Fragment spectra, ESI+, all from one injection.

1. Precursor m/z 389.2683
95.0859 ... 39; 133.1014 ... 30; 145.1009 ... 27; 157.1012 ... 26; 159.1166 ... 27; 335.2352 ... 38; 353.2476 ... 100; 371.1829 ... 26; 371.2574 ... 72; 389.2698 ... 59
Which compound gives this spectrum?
The ion is C24H37O4+. Class: Steroids and steroid derivatives. Confidence 1.00. Eluted at 238 s.
Annotated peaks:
  m/z 95.0859 C7H11+
  m/z 133.1014 C10H13+
  m/z 145.1009 C11H13+
  m/z 157.1012 C12H13+
  m/z 159.1166 C12H15+
  m/z 353.2476 C24H33O2+ loss of 2 H2O
  m/z 371.2574 C24H35O3+ loss of H2O
  m/z 389.2698 C24H37O4+ (precursor)
Candidates, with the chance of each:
  CC(CCC(=O)O)C1CCC2C3C(=O)C(O)C4CC(O)CCC4(C)C3CCC12C as [M+H-H2O]+, p=0.30
  9(11),(5beta)-Cholenic acid-3alpha-ol-12-one, CC(CCC(=O)O)C1CCC2C3CCC4CC(O)CCC4(C)C3=CC(=O)C12C as [M+H]+, p=0.07
  3beta-Hydroxy-11-oxo-5beta-chol-8-en-24-oic Acid, CC(CCC(=O)O)C1CCC2C3=C(C(=O)CC21C)C1(C)CCC(O)CC1CC3 as [M+H]+, p=0.05
  3,6-Diketocholanic acid, CC(CCC(=O)O)C1CCC2C3CC(=O)C4CC(=O)CCC4(C)C3CCC12C as [M+H]+, p=0.04
  other, p=0.54

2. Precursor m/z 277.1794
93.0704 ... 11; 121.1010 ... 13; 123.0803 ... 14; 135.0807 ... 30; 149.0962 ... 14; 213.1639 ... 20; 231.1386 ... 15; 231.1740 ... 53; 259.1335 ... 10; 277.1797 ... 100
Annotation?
C17H25O3+; most likely C17H24O3 as [M+H]+. No structure assigned. Confidence 0.85. Eluted at 237 s.
Annotated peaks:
  m/z 93.0704 C7H9+ loss of C10H16O3
  m/z 121.1010 C9H13+ loss of C8H12O3
  m/z 123.0803 C8H11O+ loss of C9H14O2
  m/z 135.0807 C9H11O+ loss of C8H14O2
  m/z 149.0962 C10H13O+ loss of C7H12O2
  m/z 213.1639 C16H21+ loss of CH2O2 + H2O
  m/z 231.1386 C15H19O2+ loss of C2H6O
  m/z 231.1740 C16H23O+ loss of CH2O2
  m/z 277.1797 C17H25O3+ (precursor)
Candidates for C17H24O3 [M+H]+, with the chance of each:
  13-Keto-8(14)-Podocarpen-18-oic acid, CC1(C(=O)O)CCCC2(C)C3CCC(=O)C=C3CCC12, p=0.48
  other, p=0.52

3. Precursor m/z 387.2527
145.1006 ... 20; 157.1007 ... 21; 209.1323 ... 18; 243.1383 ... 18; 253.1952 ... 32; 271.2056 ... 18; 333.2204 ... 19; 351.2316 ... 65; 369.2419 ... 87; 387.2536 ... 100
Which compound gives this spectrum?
The ion is C24H35O4+. Class: Steroids and steroid derivatives. Confidence 1.00. Eluted at 240 s.
Annotated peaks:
  m/z 145.1006 C11H13+
  m/z 157.1007 C12H13+
  m/z 209.1323 C16H17+ loss of C8H18O4
  m/z 243.1383 C16H19O2+ loss of C8H16O2
  m/z 253.1952 C19H25+ loss of C5H10O4
  m/z 271.2056 C19H27O+ loss of C5H8O3
  m/z 351.2316 C24H31O2+ loss of 2 H2O
  m/z 369.2419 C24H33O3+ loss of H2O
  m/z 387.2536 C24H35O4+ (precursor)
Candidates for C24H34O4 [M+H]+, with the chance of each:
  Bufalin, CC12CCC(O)CC1CCC1C2CCC2(C)C(c3ccc(=O)oc3)CCC12O, p=0.18
  1,7-Dioxo-5beta-chol-2-en-24-oic acid, CC(CCC(=O)O)C1CCC2C3C(=O)CC4CC=CC(=O)C4(C)C3CCC12C, p=0.03
  CC(C=CC(=O)O)C1CCC2C3CCC4CC(=O)CCC4(C)C3CC(=O)C12C, p=0.03
  other, p=0.76

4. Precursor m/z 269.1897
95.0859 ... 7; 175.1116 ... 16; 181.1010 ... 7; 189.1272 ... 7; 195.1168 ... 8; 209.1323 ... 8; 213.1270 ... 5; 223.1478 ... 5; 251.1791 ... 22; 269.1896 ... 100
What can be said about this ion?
The ion is C19H25O+. Confidence 1.00. Eluted at 239 s.
Annotated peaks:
  m/z 95.0859 C7H11+ loss of C12H14O
  m/z 175.1116 C12H15O+ loss of C7H10
  m/z 181.1010 C14H13+ loss of C5H12O
  m/z 189.1272 C13H17O+ loss of C6H8
  m/z 195.1168 C15H15+ loss of C4H10O
  m/z 209.1323 C16H17+ loss of C3H8O
  m/z 213.1270 C15H17O+ loss of C4H8
  m/z 223.1478 C17H19+ loss of C2H6O
  m/z 251.1791 C19H23+ loss of H2O
  m/z 269.1896 C19H25O+ (precursor)

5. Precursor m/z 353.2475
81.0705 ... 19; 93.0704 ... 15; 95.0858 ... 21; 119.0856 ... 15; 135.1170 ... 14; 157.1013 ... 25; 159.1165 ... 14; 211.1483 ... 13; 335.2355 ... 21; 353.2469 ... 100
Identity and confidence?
The ion is C24H33O2+. Class: Steroids and steroid derivatives. Possibly formed in the source. Confidence 0.99. Eluted at 238 s.
Annotated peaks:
  m/z 81.0705 C6H9+
  m/z 93.0704 C7H9+
  m/z 95.0858 C7H11+
  m/z 119.0856 C9H11+
  m/z 135.1170 C10H15+
  m/z 157.1013 C12H13+ loss of C12H20O2
  m/z 159.1165 C12H15+ loss of C12H18O2
  m/z 211.1483 C16H19+ loss of C8H14O2
  m/z 353.2469 C24H33O2+ (precursor)

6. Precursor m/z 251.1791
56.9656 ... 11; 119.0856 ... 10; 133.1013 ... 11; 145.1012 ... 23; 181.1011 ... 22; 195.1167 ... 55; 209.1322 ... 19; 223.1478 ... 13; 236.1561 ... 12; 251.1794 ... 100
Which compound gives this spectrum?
The ion is C19H23+. Confidence 0.99. Eluted at 238 s.
Annotated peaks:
  m/z 119.0856 C9H11+ loss of C10H12
  m/z 133.1013 C10H13+ loss of C9H10
  m/z 145.1012 C11H13+ loss of C8H10
  m/z 181.1011 C14H13+ loss of C5H10
  m/z 195.1167 C15H15+ loss of C4H8
  m/z 209.1322 C16H17+ loss of C3H6
  m/z 223.1478 C17H19+ loss of C2H4
  m/z 236.1561 C18H20+•
  m/z 251.1794 C19H23+ (precursor)

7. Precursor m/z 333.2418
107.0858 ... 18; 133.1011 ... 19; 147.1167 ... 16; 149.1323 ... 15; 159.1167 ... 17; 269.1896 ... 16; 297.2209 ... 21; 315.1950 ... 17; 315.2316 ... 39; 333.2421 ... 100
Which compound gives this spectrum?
The ion is C21H33O3+. Class: Steroids and steroid derivatives. Confidence 1.00. Eluted at 239 s.
Annotated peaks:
  m/z 107.0858 C8H11+
  m/z 133.1011 C10H13+
  m/z 147.1167 C11H15+ loss of C10H18O3
  m/z 149.1323 C11H17+ loss of C10H16O3
  m/z 159.1167 C12H15+ loss of C9H18O3
  m/z 269.1896 C19H25O+ loss of C2H8O2
  m/z 297.2209 C21H29O+ loss of 2 H2O
  m/z 315.2316 C21H31O2+ loss of H2O
  m/z 333.2421 C21H33O3+ (precursor)

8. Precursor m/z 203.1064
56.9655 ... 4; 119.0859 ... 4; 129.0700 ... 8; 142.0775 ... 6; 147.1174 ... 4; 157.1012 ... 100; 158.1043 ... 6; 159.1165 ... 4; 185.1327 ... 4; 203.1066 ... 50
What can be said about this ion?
The ion is C13H15O2+. Confidence 0.99. Eluted at 241 s.
Annotated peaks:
  m/z 119.0859 C9H11+ loss of C4H4O2
  m/z 129.0700 C10H9+ loss of C3H6O2
  m/z 157.1012 C12H13+ loss of CH2O2
  m/z 203.1066 C13H15O2+ (precursor)

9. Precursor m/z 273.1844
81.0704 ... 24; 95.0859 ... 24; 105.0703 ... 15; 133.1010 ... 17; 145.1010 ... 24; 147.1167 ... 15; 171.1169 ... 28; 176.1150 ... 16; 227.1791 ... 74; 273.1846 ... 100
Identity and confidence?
The ion is C18H25O2+. Confidence 1.00. Eluted at 238 s.
Annotated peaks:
  m/z 81.0704 C6H9+ loss of C12H16O2
  m/z 95.0859 C7H11+ loss of C11H14O2
  m/z 105.0703 C8H9+ loss of C10H16O2
  m/z 133.1010 C10H13+ loss of C8H12O2
  m/z 145.1010 C11H13+ loss of C7H12O2
  m/z 147.1167 C11H15+ loss of C7H10O2
  m/z 171.1169 C13H15+ loss of C5H10O2
  m/z 227.1791 C17H23+ loss of CH2O2
  m/z 273.1846 C18H25O2+ (precursor)

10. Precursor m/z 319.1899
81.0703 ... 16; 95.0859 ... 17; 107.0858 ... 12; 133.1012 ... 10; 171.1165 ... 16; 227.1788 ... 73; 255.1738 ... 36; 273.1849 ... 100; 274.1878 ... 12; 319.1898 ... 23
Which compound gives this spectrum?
C19H27O4+; most likely C19H26O4 as [M+H]+. No structure assigned. Confidence 0.93. Eluted at 238 s.
Annotated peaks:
  m/z 81.0703 C6H9+
  m/z 95.0859 C7H11+
  m/z 107.0858 C8H11+
  m/z 133.1012 C10H13+ loss of C9H14O4
  m/z 171.1165 C13H15+ loss of C6H12O4
  m/z 227.1788 C17H23+ loss of C2H4O4
  m/z 255.1738 C18H23O+ loss of CH2O2 + H2O
  m/z 273.1849 C18H25O2+ loss of CH2O2
  m/z 319.1898 C19H27O4+ (precursor)

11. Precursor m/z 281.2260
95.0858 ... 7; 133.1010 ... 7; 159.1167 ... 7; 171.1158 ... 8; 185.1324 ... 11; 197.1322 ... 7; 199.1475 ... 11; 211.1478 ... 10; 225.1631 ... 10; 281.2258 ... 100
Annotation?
The ion is C21H29+. Confidence 1.00. Eluted at 238 s.
Annotated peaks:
  m/z 95.0858 C7H11+ loss of C14H18
  m/z 133.1010 C10H13+ loss of C11H16
  m/z 159.1167 C12H15+ loss of C9H14
  m/z 185.1324 C14H17+ loss of C7H12
  m/z 197.1322 C15H17+ loss of C6H12
  m/z 199.1475 C15H19+ loss of C6H10
  m/z 211.1478 C16H19+ loss of C5H10
  m/z 281.2258 C21H29+ (precursor)

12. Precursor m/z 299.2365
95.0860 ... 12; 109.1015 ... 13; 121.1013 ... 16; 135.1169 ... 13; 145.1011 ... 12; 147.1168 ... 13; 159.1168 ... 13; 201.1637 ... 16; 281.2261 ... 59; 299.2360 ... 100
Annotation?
The ion is C21H31O+. Class: Steroids and steroid derivatives. Confidence 1.00. Eluted at 241 s.
Annotated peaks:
  m/z 95.0860 C7H11+
  m/z 109.1015 C8H13+ loss of C13H18O
  m/z 121.1013 C9H13+ loss of C12H18O
  m/z 135.1169 C10H15+ loss of C11H16O
  m/z 145.1011 C11H13+ loss of C10H18O
  m/z 147.1168 C11H15+ loss of C10H16O
  m/z 159.1168 C12H15+ loss of C9H16O
  m/z 201.1637 C15H21+ loss of C6H10O
  m/z 281.2261 C21H29+ loss of H2O
  m/z 299.2360 C21H31O+ (precursor)
Candidates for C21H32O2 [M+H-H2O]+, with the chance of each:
  5beta-pregnan-3,20-dione, CC(=O)C1CCC2C3CCC4CC(=O)CCC4(C)C3CCC12C, p=0.22
  CC(=O)C1CCC2C3CC=C4CCCCC4(C)C3C(O)CC12C, p=0.07
  CC(=O)C1CCC2C3CCC4CC=CCC4(C)C3CC(O)C12C (in silico), p=0.03
  other, p=0.68

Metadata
Sample origin: Rattus norvegicus
MS platform: Q Exactive
Preparation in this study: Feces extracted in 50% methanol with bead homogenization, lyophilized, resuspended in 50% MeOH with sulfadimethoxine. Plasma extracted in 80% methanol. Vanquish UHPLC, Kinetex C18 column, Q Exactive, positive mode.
This injection: strain: Sprague Dawley; method: C18 reverse phase, positive mode, Q Exactive; material: feces; treatment: control diet; time: time point 2; extract: methanol-water methanol-water (1:1); latitude and longitude as deposited: 42.06 N, 87.67 W
Data set: ONR Primary - Stool and Plasma
Keywords: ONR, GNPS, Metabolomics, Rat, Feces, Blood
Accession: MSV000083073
